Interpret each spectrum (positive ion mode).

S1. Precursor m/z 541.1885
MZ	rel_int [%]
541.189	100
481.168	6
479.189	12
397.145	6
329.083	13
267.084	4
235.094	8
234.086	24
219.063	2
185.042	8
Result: Likely formula C23H34O13 ([M+Na]+, ion C23H34NaO13+). Likely class: Saccharolipids. Estimated probability 0.99. RT 149 s.
Fragment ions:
m/z 541.189 C23H34NaO13+ precursor
m/z 481.168 C21H30NaO11+
m/z 479.189 C22H32NaO10+
m/z 329.083 C12H18NaO9+
m/z 267.084 C11H16NaO6+
m/z 235.094 C11H16NaO4+
m/z 234.086 C11H15NaO4+•
m/z 219.063 C10H12NaO4+
m/z 185.042 C6H10NaO5+
Ranked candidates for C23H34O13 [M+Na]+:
COc1cc(CCCO)cc(OC)c1OC1OC(COC(=O)CC(C)(O)CC(=O)O)C(O)C(O)C1O (in silico) 21%
something else 79%

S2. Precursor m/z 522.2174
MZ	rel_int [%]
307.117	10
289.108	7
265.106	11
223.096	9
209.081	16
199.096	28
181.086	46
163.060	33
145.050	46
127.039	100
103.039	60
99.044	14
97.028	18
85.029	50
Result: Likely formula C22H32O13 ([M+NH4]+, ion C22H36NO13+). Estimated probability 0.99. RT 137 s.
Fragment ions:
m/z 223.096 C12H15O4+
m/z 209.081 C11H13O4+
m/z 199.096 C10H15O4+
m/z 181.086 C10H13O3+
m/z 163.060 C6H11O5+
m/z 145.050 C6H9O4+
m/z 127.039 C6H7O3+
m/z 103.039 C4H7O3+
m/z 99.044 C5H7O2+
m/z 97.028 C5H5O2+
m/z 85.029 C4H5O2+

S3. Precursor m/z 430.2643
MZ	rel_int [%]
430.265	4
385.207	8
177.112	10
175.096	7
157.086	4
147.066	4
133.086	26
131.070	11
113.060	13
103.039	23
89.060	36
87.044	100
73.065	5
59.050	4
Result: Likely formula C18H36O10 ([M+NH4]+, ion C18H40NO10+). Estimated probability 0.97. RT 140 s.
Fragment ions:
m/z 430.265 C18H40NO10+ precursor
m/z 385.207 C16H33O10+
m/z 177.112 C8H17O4+
m/z 175.096 C8H15O4+
m/z 157.086 C8H13O3+
m/z 133.086 C6H13O3+
m/z 131.070 C6H11O3+
m/z 113.060 C6H9O2+
m/z 103.039 C4H7O3+
m/z 89.060 C4H9O2+
m/z 87.044 C4H7O2+
m/z 73.065 C4H9O+
Ranked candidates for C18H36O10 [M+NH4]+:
CC(=O)OCCOCCOCCOCCOCCOCCOCCOCCO (in silico) 19%
OCCOCCOCCOC=COCCOCCOCCOCCOCCO 4%
something else 77%

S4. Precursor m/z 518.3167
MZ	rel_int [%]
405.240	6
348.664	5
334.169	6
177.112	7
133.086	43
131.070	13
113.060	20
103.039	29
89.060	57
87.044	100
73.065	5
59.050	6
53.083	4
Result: Likely formula C22H44O12 ([M+NH4]+, ion C22H48NO12+). Estimated probability 0.94. RT 154 s.
Fragment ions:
m/z 177.112 C8H17O4+
m/z 133.086 C6H13O3+
m/z 131.070 C6H11O3+
m/z 113.060 C6H9O2+
m/z 103.039 C4H7O3+
m/z 89.060 C4H9O2+
m/z 87.044 C4H7O2+
m/z 73.065 C4H9O+
m/z 59.050 C3H7O+
Ranked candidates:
COC(=O)CCOCCOCCOCCOCCOCCOCCOCCOCCOCCO as [M+NH4]+ 10%
OCCOCCOCCOCCOCCOC=COCCOCCOCCOCCOCCO as [M+NH4]+ (in silico) 7%
NOCCOCCOCCOCCOCCOCCOCCOCCOCCOCCOCCO as [M+H]+ 3%
something else 80%

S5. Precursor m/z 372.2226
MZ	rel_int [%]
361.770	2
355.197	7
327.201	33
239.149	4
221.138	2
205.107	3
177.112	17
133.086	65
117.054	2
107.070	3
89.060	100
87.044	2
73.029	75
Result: Likely formula C15H30O9 ([M+NH4]+, ion C15H34NO9+). Likely class: Carboxylic acids and derivatives. Estimated probability 0.99. RT 148 s.
Fragment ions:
m/z 355.197 C15H31O9+
m/z 327.201 C14H31O8+
m/z 239.149 C10H23O6+
m/z 177.112 C8H17O4+
m/z 133.086 C6H13O3+
m/z 89.060 C4H9O2+
m/z 73.029 C3H5O2+
Ranked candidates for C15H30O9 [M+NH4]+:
O=COCCOCCOCCOCCOCCOCCOCCO (in silico) 22%
O=C(O)CCOCCOCCOCCOCCOCCOCCO 5%
something else 73%

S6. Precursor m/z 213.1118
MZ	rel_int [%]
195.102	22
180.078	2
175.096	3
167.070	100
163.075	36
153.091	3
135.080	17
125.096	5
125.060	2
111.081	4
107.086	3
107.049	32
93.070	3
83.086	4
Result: Composition C11H17O4+; not identified further. Likely class: Phenols. Estimated probability 1.00. RT 142 s.
Fragment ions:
m/z 195.102 C11H15O3+
m/z 167.070 C9H11O3+
m/z 163.075 C10H11O2+
m/z 135.080 C9H11O+
m/z 125.096 C8H13O+
m/z 111.081 C7H11O+
m/z 107.049 C7H7O+
m/z 83.086 C6H11+

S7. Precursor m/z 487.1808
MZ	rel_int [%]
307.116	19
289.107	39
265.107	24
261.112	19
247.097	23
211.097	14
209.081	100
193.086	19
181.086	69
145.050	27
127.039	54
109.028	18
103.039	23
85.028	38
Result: Composition C22H31O12+; not identified further. Estimated probability 0.98. RT 137 s.
Fragment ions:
m/z 289.107 C16H17O5+
m/z 265.107 C14H17O5+
m/z 261.112 C15H17O4+
m/z 247.097 C14H15O4+
m/z 211.097 C11H15O4+
m/z 209.081 C11H13O4+
m/z 193.086 C11H13O3+
m/z 181.086 C10H13O3+
m/z 145.050 C6H9O4+
m/z 127.039 C6H7O3+
m/z 109.028 C6H5O2+
m/z 103.039 C4H7O3+
m/z 85.028 C4H5O2+

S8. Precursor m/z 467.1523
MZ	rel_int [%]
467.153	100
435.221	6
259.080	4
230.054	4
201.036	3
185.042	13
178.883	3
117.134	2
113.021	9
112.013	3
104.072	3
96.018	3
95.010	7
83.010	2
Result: Likely formula C20H28O11 ([M+Na]+, ion C20H28NaO11+). Estimated probability 0.93. RT 152 s.
Fragment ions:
m/z 467.153 C20H28NaO11+ precursor
m/z 230.054 C11H11NaO4+•
m/z 201.036 C6H10NaO6+
m/z 185.042 C6H10NaO5+
m/z 113.021 C3H6NaO3+
m/z 95.010 C3H4NaO2+
m/z 83.010 C2H4NaO2+
Ranked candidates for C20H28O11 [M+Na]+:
COC(=O)C=Cc1ccc(OC(CO)COC2OC(CO)C(O)C(O)C2O)c(OC)c1 (in silico) 11%
something else 89%

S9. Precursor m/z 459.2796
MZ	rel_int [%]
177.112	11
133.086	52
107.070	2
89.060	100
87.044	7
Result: [M+H]+ of C20H42O11: decaethylene glycol, OCCOCCOCCOCCOCCOCCOCCOCCOCCOCCO. Estimated probability 0.92. RT 153 s.
Fragment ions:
m/z 177.112 C8H17O4+
m/z 133.086 C6H13O3+
m/z 89.060 C4H9O2+
m/z 87.044 C4H7O2+
Ranked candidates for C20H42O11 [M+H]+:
decaethylene glycol, OCCOCCOCCOCCOCCOCCOCCOCCOCCOCCO 92%
something else 8%

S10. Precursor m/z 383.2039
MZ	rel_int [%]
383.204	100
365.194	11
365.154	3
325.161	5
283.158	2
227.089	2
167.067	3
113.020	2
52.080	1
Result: Likely formula C18H32O7 ([M+Na]+, ion C18H32NaO7+). Estimated probability 0.94. RT 148 s.
Fragment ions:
m/z 383.204 C18H32NaO7+ precursor
m/z 365.194 C18H30NaO6+
m/z 325.161 C15H26NaO6+
m/z 227.089 C9H16NaO5+
m/z 167.067 C7H12NaO3+
m/z 113.020 C3H6NaO3+

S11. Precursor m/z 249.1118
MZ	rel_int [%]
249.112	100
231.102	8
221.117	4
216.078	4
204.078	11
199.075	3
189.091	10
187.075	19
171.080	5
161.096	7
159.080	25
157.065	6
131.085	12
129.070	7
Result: Composition C14H17O4+; not identified further. Estimated probability 1.00. RT 154 s.
Fragment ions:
m/z 249.112 C14H17O4+ precursor
m/z 231.102 C14H15O3+
m/z 221.117 C13H17O3+
m/z 216.078 C13H12O3+•
m/z 204.078 C12H12O3+•
m/z 199.075 C13H11O2+
m/z 189.091 C12H13O2+
m/z 187.075 C12H11O2+
m/z 171.080 C12H11O+
m/z 161.096 C11H13O+
m/z 159.080 C11H11O+
m/z 157.065 C11H9O+
m/z 131.085 C10H11+
m/z 129.070 C10H9+

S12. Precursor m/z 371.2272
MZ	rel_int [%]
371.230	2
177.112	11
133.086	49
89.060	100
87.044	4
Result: Composition C16H35O9+; not identified further. Likely class: Organooxygen compounds. Estimated probability 0.99. RT 139 s.
Fragment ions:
m/z 371.230 C16H35O9+ precursor
m/z 177.112 C8H17O4+
m/z 133.086 C6H13O3+
m/z 89.060 C4H9O2+
m/z 87.044 C4H7O2+

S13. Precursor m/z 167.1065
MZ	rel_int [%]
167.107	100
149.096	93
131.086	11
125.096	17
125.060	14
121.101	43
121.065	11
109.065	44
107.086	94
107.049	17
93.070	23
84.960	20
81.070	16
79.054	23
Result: Composition C10H15O2+; not identified further. Estimated probability 1.00. RT 151 s.
Fragment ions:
m/z 167.107 C10H15O2+ precursor
m/z 149.096 C10H13O+
m/z 131.086 C10H11+
m/z 125.096 C8H13O+
m/z 125.060 C7H9O2+
m/z 121.101 C9H13+
m/z 121.065 C8H9O+
m/z 109.065 C7H9O+
m/z 107.086 C8H11+
m/z 107.049 C7H7O+
m/z 93.070 C7H9+
m/z 81.070 C6H9+
m/z 79.054 C6H7+

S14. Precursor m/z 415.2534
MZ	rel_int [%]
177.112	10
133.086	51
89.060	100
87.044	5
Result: Composition C18H39O10+; not identified further. Likely class: Organooxygen compounds. Estimated probability 1.00. RT 147 s.
Fragment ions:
m/z 177.112 C8H17O4+
m/z 133.086 C6H13O3+
m/z 89.060 C4H9O2+
m/z 87.044 C4H7O2+

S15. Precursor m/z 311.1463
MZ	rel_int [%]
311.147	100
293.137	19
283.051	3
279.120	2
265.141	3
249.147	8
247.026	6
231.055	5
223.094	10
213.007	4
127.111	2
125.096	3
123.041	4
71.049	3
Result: Likely formula C14H24O6 ([M+Na]+, ion C14H24NaO6+). Estimated probability 0.99. RT 150 s.
Fragment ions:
m/z 311.147 C14H24NaO6+ precursor
m/z 293.137 C14H22NaO5+
m/z 279.120 C13H20NaO5+
m/z 265.141 C13H22NaO4+
m/z 249.147 C13H22NaO3+
m/z 223.094 C10H16NaO4+
m/z 127.111 C8H15O+
m/z 125.096 C8H13O+
m/z 123.041 C5H8NaO2+
m/z 71.049 C4H7O+
Ranked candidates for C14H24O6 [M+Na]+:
CC(=O)C1(C)OC(C)(C(O)C(C)C(=O)O)CC(C)C1O 19%
9,10,13-trihydroxy-8-methoxytrideca-6,11-dienoic acid, COC(C=CCCCCC(=O)O)C(O)C(O)C=CCO 5%
3,10-dihydroxy-4,9-dimethyldodec-6-enedioic acid, CC(CC=CCC(C)C(O)CC(=O)O)C(O)CC(=O)O 4%
something else 72%

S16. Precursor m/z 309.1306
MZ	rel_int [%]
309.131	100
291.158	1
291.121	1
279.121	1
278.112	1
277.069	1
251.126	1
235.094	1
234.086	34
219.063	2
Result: Likely formula C14H22O6 ([M+Na]+, ion C14H22NaO6+). Likely class: Benzene and substituted derivatives. Estimated probability 0.98. RT 150 s.
Fragment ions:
m/z 309.131 C14H22NaO6+ precursor
m/z 235.094 C11H16NaO4+
m/z 234.086 C11H15NaO4+•
m/z 219.063 C10H12NaO4+
Ranked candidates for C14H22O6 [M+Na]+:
COc1cc(CCCO)cc(OC)c1OC(CO)CO 48%
something else 52%

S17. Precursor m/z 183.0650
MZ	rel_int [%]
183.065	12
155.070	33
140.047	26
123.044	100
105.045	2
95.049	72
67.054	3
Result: Likely formula C9H10O4 ([M+H]+, ion C9H11O4+). Estimated probability 0.96. RT 145 s.
Fragment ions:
m/z 183.065 C9H11O4+ precursor
m/z 155.070 C8H11O3+
m/z 140.047 C7H8O3+•
m/z 123.044 C7H7O2+
m/z 95.049 C6H7O+
Ranked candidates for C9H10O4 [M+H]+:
Syringaldehyde, COc1cc(C=O)cc(OC)c1O 28%
5-hydroxy-2,4-dimethoxybenzaldehyde, COc1cc(OC)c(C=O)cc1O 3%
4-hydroxy-2,5-dimethoxybenzaldehyde, COc1cc(C=O)c(OC)cc1O 3%
something else 66%

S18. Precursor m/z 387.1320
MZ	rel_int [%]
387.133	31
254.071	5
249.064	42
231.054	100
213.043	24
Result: Unassigned. RT 149 s.

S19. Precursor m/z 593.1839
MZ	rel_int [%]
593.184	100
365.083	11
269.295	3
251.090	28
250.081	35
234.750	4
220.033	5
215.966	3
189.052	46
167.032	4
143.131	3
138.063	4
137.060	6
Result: Likely formula C26H34O14 ([M+Na]+, ion C26H34NaO14+). Likely class: Tannins. Estimated probability 0.98. RT 153 s.
Fragment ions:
m/z 593.184 C26H34NaO14+ precursor
m/z 365.083 C15H18NaO9+
m/z 251.090 C11H16NaO5+
m/z 250.081 C11H15NaO5+•
m/z 220.033 C9H9NaO5+•
m/z 189.052 C9H10NaO3+
m/z 167.032 C6H8NaO4+
m/z 137.060 C8H9O2+
Ranked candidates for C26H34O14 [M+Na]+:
COc1cc(C(=O)OCC2OC(Oc3c(OC)cc(CC(O)CO)cc3OC)C(O)C(O)C2O)cc(OC)c1O (in silico) 19%
something else 81%

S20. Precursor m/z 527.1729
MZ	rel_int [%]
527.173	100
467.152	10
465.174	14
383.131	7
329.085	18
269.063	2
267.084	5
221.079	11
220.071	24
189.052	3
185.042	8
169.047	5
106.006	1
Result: Likely formula C22H32O13 ([M+Na]+, ion C22H32NaO13+). Likely class: Saccharolipids. Estimated probability 0.98. RT 137 s.
Fragment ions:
m/z 527.173 C22H32NaO13+ precursor
m/z 467.152 C20H28NaO11+
m/z 465.174 C21H30NaO10+
m/z 383.131 C16H24NaO9+
m/z 329.085 C12H18NaO9+
m/z 269.063 C10H14NaO7+
m/z 267.084 C11H16NaO6+
m/z 221.079 C10H14NaO4+
m/z 220.071 C10H13NaO4+•
m/z 189.052 C9H10NaO3+
m/z 185.042 C6H10NaO5+
m/z 169.047 C6H10NaO4+
Ranked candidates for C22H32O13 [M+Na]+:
COc1cc(CCO)cc(OC)c1OC1OC(COC(=O)CC(C)(O)CC(=O)O)C(O)C(O)C1O (in silico) 10%
COc1cc(CC(O)CO)ccc1OC1OC(COC(=O)CC(C)(O)CC(=O)O)C(O)C(O)C1O (in silico) 4%
something else 86%

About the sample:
Source: Homo sapiens
MS platform: Q Exactive
Material: nasal cavity swab
Time: day 2
Treatment: bacteriophage therapy with antibiotics
Clinical group: Staphylococcus aureus device infection
Method: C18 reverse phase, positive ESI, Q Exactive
Extract: ethanol-water (1:1)
Dataset: Bacteriophage
